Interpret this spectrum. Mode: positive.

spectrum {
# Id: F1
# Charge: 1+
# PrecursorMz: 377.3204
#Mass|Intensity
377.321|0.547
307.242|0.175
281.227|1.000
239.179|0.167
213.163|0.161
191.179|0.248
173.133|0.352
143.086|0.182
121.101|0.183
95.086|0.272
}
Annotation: Ion formula C28H41+; adduct and structure open. Another ion of the same compound would help confirm this. (p = 0.92). tR 4.4 min.
Assigned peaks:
m/z 95.086 C7H11+
m/z 143.086 C11H11+
m/z 191.179 C14H23+ (C14H18 lost)
m/z 213.163 C16H21+ (C12H20 lost)
m/z 239.179 C18H23+ (C10H18 lost)
m/z 281.227 C21H29+ (C7H12 lost)
m/z 307.242 C23H31+ (C5H10 lost)
m/z 377.321 precursor

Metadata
Source given for the study: environmental samples
MS platform: Q Exactive
Method: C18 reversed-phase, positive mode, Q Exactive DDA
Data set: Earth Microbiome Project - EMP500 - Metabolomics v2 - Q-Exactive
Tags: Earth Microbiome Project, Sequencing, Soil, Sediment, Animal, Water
